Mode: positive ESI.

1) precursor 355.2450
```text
81.0699:59 C6H9+
93.0698:35 C7H9+
95.0854:50 C7H11+
105.0697:52 C8H9+
107.0854:50 C8H11+
109.1011:35 C8H13+
119.0854:40 C9H11+
121.1010:37 C9H13+
133.1010:50 C10H13+
145.1010:53 C11H13+
147.1166:60 C11H15+
159.1167:100 C12H15+ loss of C6H21NaO5
161.1322:60 C12H17+ loss of C6H19NaO5
173.1324:47 C13H17+ loss of C5H19NaO5
185.1322:41 C14H17+ loss of C4H19NaO5
199.1476:44 C15H19+ loss of C3H17NaO5
213.1634:62 C16H21+ loss of C2H15NaO5
337.2521:38
```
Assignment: Formula C18H36O5 ([M+Na]+), rings plus double bonds: 1. No structure assigned. It comes off at 4.5 min.

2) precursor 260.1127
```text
70.0653:26 C4H8N+ loss of C7H10O6
81.0335:11 C5H5O+ loss of C6H13NO5
84.0808:100 C5H10N+ loss of C6H8O6
86.0964:35 C5H12N+ loss of C6H6O6
114.0915:9 C6H12NO+ loss of C5H6O5
116.0703:25 C5H10NO2+ loss of C6H8O4
129.1019:23
130.0861:18 C6H12NO2+ loss of C5H6O4
140.0706:27 C7H10NO2+ loss of C4H8O4
142.0859:27 C7H12NO2+ loss of C4H6O4
144.1021:10 C7H14NO2+ loss of C4H4O4
145.0733:10
147.1128:17
168.0653:57 C8H10NO3+ loss of C3H8O3
214.1430:23
242.1024:52 C11H16NO5+ loss of H2O
242.1390:9
260.1128:70 precursor
```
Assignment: Ion C11H18NO6+, likely [M+H]+ of C11H17NO6; structure open. Class: Carboxylic acids and derivatives. It comes off at 0.4 min.

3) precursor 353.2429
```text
70.0653:12 C4H8N+
84.0807:69 C5H10N+
96.0807:4 C6H10N+
99.0440:4 C5H7O2+
110.0712:11
116.0704:4 C5H10NO2+
123.0551:6 C6H7N2O+
128.0704:18 C6H10NO2+
130.0861:24 C6H12NO2+
148.1124:5 C10H14N+
156.0760:5
206.1539:6 C13H20NO+ loss of C6H13NO3
208.1690:4 C13H22NO+ loss of C6H11NO3
227.0084:5
290.2107:26 C18H28NO2+ loss of CH5NO2
308.2205:11 C18H30NO3+ loss of CH3NO
335.2318:49 C19H31N2O3+ loss of H2O
353.2442:100 precursor
```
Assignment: The ion is C19H33N2O4+. Class: Carboxylic acids and derivatives. It comes off at 0.4 min.
Candidates for C19H32N2O4 [M+H]+, with the chance of each: CC(C)CC(=NCCCCC(N)C(=O)O)C1=C(O)CC(C)(C)CC1=O: 0.35; other: 0.65

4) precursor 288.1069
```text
70.0653:54 C4H8N+
72.0812:16 C4H10N+
84.0808:48 C5H10N+
86.0967:15 C5H12N+
100.0755:42 C5H10NO+ loss of C7H8O6
110.0712:13
116.0703:24 C5H10NO2+ loss of C7H8O5
126.0549:42 C6H8NO2+ loss of C6H10O5
128.0704:16 C6H10NO2+ loss of C6H8O5
130.0859:15 C6H12NO2+ loss of C6H6O5
158.0926:13
168.0652:24 C8H10NO3+ loss of C4H8O4
171.1488:25
175.1184:29
242.1148:16
270.0970:22 C12H16NO6+ loss of H2O
270.1371:11
288.1085:100 precursor
```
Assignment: Best formula C12H17NO7 as [M+H]+; not identified further. It comes off at 0.3 min.

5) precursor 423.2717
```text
81.0698:17 C6H9+
93.0698:24 C7H9+
95.0854:39 C7H11+
105.0699:19 C8H9+
107.0851:23 C8H11+
109.1011:18 C8H13+
121.1011:15 C9H13+
124.0394:15
133.1008:20 C10H13+
135.1167:16 C10H15+
145.1009:18 C11H13+
147.1164:16 C11H15+
159.1167:19 C12H15+
323.2355:14 C23H31O+ loss of CH8O5
341.2463:28 C23H33O2+ loss of CH6O4
351.2312:16 C24H31O2+ loss of H8O4
405.2629:100 C24H37O5+ loss of H2O
423.2749:15 precursor
```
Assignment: Ion C24H39O6+, likely [M+H]+ of C24H38O6; structure open. It comes off at 4.9 min.

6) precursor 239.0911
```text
123.0438:13 C7H7O2+ loss of C5H8O3
165.0544:100 C9H9O3+ loss of C3H6O2
221.0809:17 C12H13O4+ loss of H2O
239.0907:35 precursor
```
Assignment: Ion C12H15O5+, likely [M+H]+ of C12H14O5; structure open. It comes off at 2.1 min.

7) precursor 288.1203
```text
55.0185:2 C3H3O+
67.0546:4 C5H7+
70.0654:3 C4H8N+
81.0700:7 C6H9+
84.0810:5 C5H10N+
91.0552:3
95.0853:4 C7H11+ loss of C7H8NNaO4
97.0651:19 C6H9O+ loss of C8H10NNaO3
107.0856:4 C8H11+ loss of C6H8NNaO4
109.1017:4 C8H13+ loss of C6H6NNaO4
121.1012:3 C9H13+ loss of C5H6NNaO4
122.0574:3 C5H9NNaO+ loss of C9H10O3
131.0856:3 C10H11+ loss of C4H8NNaO4
170.0606:4 C11H8NO+ loss of C3H11NaO3
197.0119:3
288.1201:100 precursor
```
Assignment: The ion is C14H19NNaO4+. Another ion of the same compound would help confirm this. It comes off at 2.8 min.

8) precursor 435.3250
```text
95.0854:45 C7H11+
107.0854:28 C8H11+
109.1011:61 C8H13+
121.1008:26 C9H13+
133.1008:32 C10H13+
135.1170:20 C10H15+
145.1012:28 C11H13+
147.1165:28 C11H15+
159.1170:27 C12H15+
171.1171:20 C13H15+
173.1320:28 C13H17+
185.1323:26 C14H17+
187.1480:31 C14H19+
201.1639:40 C15H21+
213.1633:30 C16H21+
215.1805:22
389.3221:24
435.3253:100 precursor
```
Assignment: The ion is C30H43O2+. It comes off at 5.2 min.

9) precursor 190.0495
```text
55.0547:6
81.0701:8
95.0855:10
105.0699:15
107.0857:9
119.0858:11
133.1014:15
135.8184:7
147.1177:9
149.0238:39 C8H5O3+ loss of C2H3N
161.1326:7
162.0547:100 C9H8NO2+ loss of CO
171.1168:13
```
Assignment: The ion is C10H8NO3+. It comes off at 5.6 min.

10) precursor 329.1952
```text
55.0546:10 C4H7+
67.0545:11 C5H7+
69.0702:7 C5H9+
79.0544:8 C6H7+
81.0697:13 C6H9+
83.0856:13 C6H11+
95.0854:100 C7H11+
97.1010:40 C7H13+
107.0853:10 C8H11+
123.0804:15 C8H11O+
125.0957:78 C8H13O+
141.0909:12 C8H13O2+ loss of C9H16O4
189.1119:50 C9H17O4+ loss of C8H12O2
297.6785:8
```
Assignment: The ion is C17H29O6+. It comes off at 4.7 min.

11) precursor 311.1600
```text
70.0654:100 C4H8N+
72.0809:10 C4H10N+
84.0807:86 C5H10N+
110.0710:33
116.0705:32 C5H10NO2+ loss of C10H13NO3
122.0709:13
123.0790:22
124.0868:11
126.0549:12 C6H8NO2+ loss of C9H15NO3
130.0860:32 C6H12NO2+ loss of C9H11NO3
136.0753:11 C8H10NO+ loss of C7H13NO4
150.0541:11 C8H8NO2+ loss of C7H15NO3
166.0605:12
213.1225:63 C10H17N2O3+ loss of C5H6O2
264.1692:12
293.1126:11
293.1502:12 C15H21N2O4+ loss of H2O
311.1607:68 precursor
```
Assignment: Ion C15H23N2O5+, likely [M+H]+ of C15H22N2O5; structure open. It comes off at 0.5 min.
Candidates for C15H22N2O5 [M+H]+, with the chance of each: NCCCCC(NC(Cc1ccc(O)cc1)C(=O)O)C(=O)O: 0.10; other: 0.90

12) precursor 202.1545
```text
55.0547:8 C4H7+ loss of C5H13N3O2
60.0560:20
69.0700:5 C5H9+ loss of C4H11N3O2
70.0653:43 C4H8N+ loss of C5H12N2O2
87.0439:6 C4H7O2+ loss of C5H13N3
97.1012:23 C7H13+ loss of C2H7N3O2
114.0548:26 C5H8NO2+ loss of C4H12N2
116.0703:55 C5H10NO2+ loss of C4H10N2
124.1119:6 C8H14N+ loss of CH6N2O2
125.0959:19 C8H13O+ loss of CH7N3O
138.0912:6 C8H12NO+ loss of CH8N2O
142.1225:70 C8H16NO+ loss of CH4N2O
143.1064:31 C8H15O2+ loss of CH5N3
156.1014:8 C8H14NO2+ loss of CH6N2
156.1384:8
184.0965:18
184.1443:5 C9H18N3O+ loss of H2O
202.1552:100 precursor
```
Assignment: Ion C9H20N3O2+, likely [M+H]+ of C9H19N3O2; structure open. It comes off at 0.7 min.
Candidates for C9H19N3O2 [M+H]+, with the chance of each: 5-(diaminomethylideneamino)-2-propylpentanoic acid, CCCC(CCCN=C(N)N)C(=O)O: 0.18; 5-(diaminomethylideneamino)-2-propan-2-ylpentanoic acid, CC(C)C(CCCN=C(N)N)C(=O)O: 0.05; 2-(4-hydroxy-6-methyl-5-oxoheptyl)guanidine, CC(C)C(=O)C(O)CCCN=C(N)N: 0.03; 8-(diaminomethylideneamino)octanoic acid, NC(N)=NCCCCCCCC(=O)O: 0.03; other: 0.71

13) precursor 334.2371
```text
58.9418:1
78.0378:1
81.0701:1 C6H9+
121.1014:1 C9H13+
131.0842:1
133.1013:1 C10H13+
272.2001:1 C18H26NO+ loss of C2H6O2
289.1807:1 C18H25O3+ loss of C2H7N
290.2110:12 C18H28NO2+ loss of C2H4O
334.2372:100 precursor
```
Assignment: The ion is C20H32NO3+. It comes off at 3.9 min.

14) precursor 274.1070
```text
84.0806:7 C5H10N+ loss of C10H6O4
126.0548:5 C6H8NO2+ loss of C9H8O2
138.0087:5
145.9818:5
226.0930:6
228.1018:65 C14H14NO2+ loss of CH2O2
256.1541:10
274.1072:100 precursor
```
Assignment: The ion is C15H16NO4+. It comes off at 2.7 min.
Candidates for C15H15NO4 [M+H]+, with the chance of each: 2-[(1,4-dioxonaphthalen-2-yl)amino]-3-methylbutanoic acid, CC(C)C(NC1=CC(=O)c2ccccc2C1=O)C(=O)O: 0.08; Cc1cc(O)cc(=O)n1C(Cc1ccccc1)C(=O)O: 0.04; other: 0.88

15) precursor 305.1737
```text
67.0545:31 C5H7+
81.0700:72 C6H9+
93.0698:37 C7H9+
95.0856:59 C7H11+
105.0695:22 C8H9+
107.0854:32 C8H11+ loss of C10H14O4
109.0645:23 C7H9O+ loss of C11H16O3
109.1014:18 C8H13+ loss of C10H12O4
121.1009:21 C9H13+ loss of C9H12O4
135.1163:23 C10H15+ loss of C8H10O4
158.1173:40
175.0766:20
180.1017:68
181.1040:28
185.1330:22 C14H17+ loss of C4H8O4
259.1676:24
287.1645:66 C18H23O3+ loss of H2O
305.1740:100 precursor
```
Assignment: The ion is C18H25O4+. It comes off at 3.9 min.

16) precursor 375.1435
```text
70.0653:5
229.0859:14 C14H13O3+ loss of C6H10O4
241.0853:7 C15H13O3+ loss of C5H10O4
255.1013:21 C16H15O3+ loss of C4H8O4
257.1174:5 C16H17O3+ loss of C4H6O4
265.0853:4 C17H13O3+ loss of C3H10O4
279.1016:5 C18H15O3+ loss of C2H8O4
283.0956:100 C17H15O4+ loss of C3H8O3
284.0995:4
285.1127:5 C17H17O4+ loss of C3H6O3
297.1112:28 C18H17O4+ loss of C2H6O3
315.1228:16 C18H19O5+ loss of C2H4O2
325.1070:13 C19H17O5+ loss of CH6O2
339.1208:11 C20H19O5+ loss of 2 H2O
343.1175:89 C19H19O6+ loss of CH4O
344.1198:5
357.1339:30 C20H21O6+ loss of H2O
375.1431:47 precursor
```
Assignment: Ion C20H23O7+, likely [M+H]+ of C20H22O7; structure open. It comes off at 3.1 min.
Candidates for C20H22O7 [M+H]+, with the chance of each: CCc1c(C)cc2c(c1O)C(=O)C1=C(C2=O)C(C)(C)OC1(OC)C(=O)OC: 0.45; other: 0.55

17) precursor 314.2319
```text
70.0654:6 C4H8N+
73.0288:4 C3H5O2+
84.0805:7 C5H10N+
111.0549:5
149.0957:8 C10H13O+ loss of C7H19NO3
157.0608:7
167.0676:5
167.1066:21 C10H15O2+ loss of C7H17NO2
193.1209:6
198.9349:5
208.1265:5
237.1481:19 C14H21O3+ loss of C3H11NO
255.1582:56 C14H23O4+ loss of C3H9N
314.2311:100 precursor
```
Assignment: Ion C17H32NO4+, likely [M]+ of C17H32NO4; structure open. It comes off at 2.2 min.

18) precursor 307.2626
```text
55.0547:28 C4H7+
69.0702:33 C5H9+
81.0700:98 C6H9+
83.0493:75 C5H7O+
85.0649:28 C5H9O+
93.0699:30 C7H9+
95.0855:100 C7H11+
107.0855:40 C8H11+
109.1008:57 C8H13+ loss of C12H22O2
111.0804:36 C7H11O+ loss of C13H24O
119.0856:30 C9H11+ loss of C11H24O2
121.0647:33 C8H9O+ loss of C12H26O
135.1167:35 C10H15+ loss of C10H20O2
147.1169:27 C11H15+ loss of C9H20O2
159.0808:28
165.1274:28 C11H17O+ loss of C9H18O
289.1783:66
307.2628:45 precursor
```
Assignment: Ion C20H35O2+, likely [M+H]+ of C20H34O2; structure open. It comes off at 3.4 min.

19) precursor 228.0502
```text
70.0653:12
74.0238:13 C2H4NO2+ loss of C7H6O4
84.0444:31 C4H6NO+ loss of C5H4O5
96.0443:10 C5H6NO+ loss of C4H4O5
110.0597:10 C6H8NO+ loss of C3H2O5
111.0439:16 C6H7O2+ loss of C3H3NO4
114.0549:8 C5H8NO2+ loss of C4H2O4
116.0705:16
124.0392:9 C6H6NO2+ loss of C3H4O4
138.0547:30 C7H8NO2+ loss of C2H2O4
139.0387:100 C7H7O3+ loss of C2H3NO3
154.0497:54 C7H8NO3+ loss of C2H2O3
156.0652:12 C7H10NO3+ loss of C2O3
168.0290:16 C7H6NO4+ loss of C2H4O2
182.0444:44 C8H8NO4+ loss of CH2O2
186.0395:15 C7H8NO5+ loss of C2H2O
200.0550:22 C8H10NO5+ loss of CO
228.0500:63 precursor
```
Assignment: Ion formula probably C9H10NO6+. It comes off at 0.5 min.

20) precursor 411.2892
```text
81.0700:22 C6H9+
95.0855:41 C7H11+
105.0699:21 C8H9+
107.0851:35 C8H11+
109.1009:19 C8H13+
119.0855:29 C9H11+
121.1009:24 C9H13+
133.1010:22 C10H13+
145.1009:17 C11H13+
147.1167:23 C11H15+
149.1323:100 C11H17+
159.1161:36 C12H15+
161.1323:94 C12H17+
163.1477:25 C12H19+
171.1165:20 C13H15+
175.1481:62 C13H19+
393.2775:22 C27H37O2+ loss of H2O
411.2866:56 precursor
```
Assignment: The ion is C27H39O3+. It comes off at 5.7 min.

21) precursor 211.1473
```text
57.0703:4 C4H9+ loss of C12H10
81.0697:2 C6H9+ loss of C10H10
93.0698:2 C7H9+ loss of C9H10
97.0645:8
105.0696:2 C8H9+ loss of C8H10
107.0854:2 C8H11+ loss of C8H8
119.0852:8 C9H11+ loss of C7H8
128.9503:7
146.9610:3
155.0857:14 C12H11+ loss of C4H8
155.1060:6
168.0799:14
169.1010:31 C13H13+ loss of C3H6
177.0856:19
183.1165:12 C14H15+ loss of C2H4
196.1243:16 C15H16+•
197.0998:3
211.1479:100 precursor
```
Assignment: The ion is C16H19+. It comes off at 5.8 min.

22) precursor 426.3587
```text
60.0812:12 C3H10N+
81.0698:8 C6H9+
85.0284:100 C4H5O2+
95.0856:8 C7H11+
121.1012:7 C9H13+
151.0753:10 C9H11O2+
191.1063:7 C12H15O2+
426.3575:41 precursor
```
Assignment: The ion is C25H48NO4+. Class: Fatty Acyls. It comes off at 7.0 min.

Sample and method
Source: Mus musculus
Instrument: Q Exactive
Preparation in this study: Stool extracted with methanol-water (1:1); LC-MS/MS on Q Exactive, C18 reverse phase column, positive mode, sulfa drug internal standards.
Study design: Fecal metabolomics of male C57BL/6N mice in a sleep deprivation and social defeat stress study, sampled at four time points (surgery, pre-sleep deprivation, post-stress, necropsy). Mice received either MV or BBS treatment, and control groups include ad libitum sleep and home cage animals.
Latitude and longitude as deposited: 42.06 N, 87.67 W
Strain: C57BL/6N
Method: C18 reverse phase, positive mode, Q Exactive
Material: stool
Time: necropsy
Extract: methanol-water (1:1)
Sleep: sleep deprivation
Treatment: BBS (control)
Project: ONR Primary - Stool
Tags: sleep, GNPS, ONR, Stool, Metabolomics
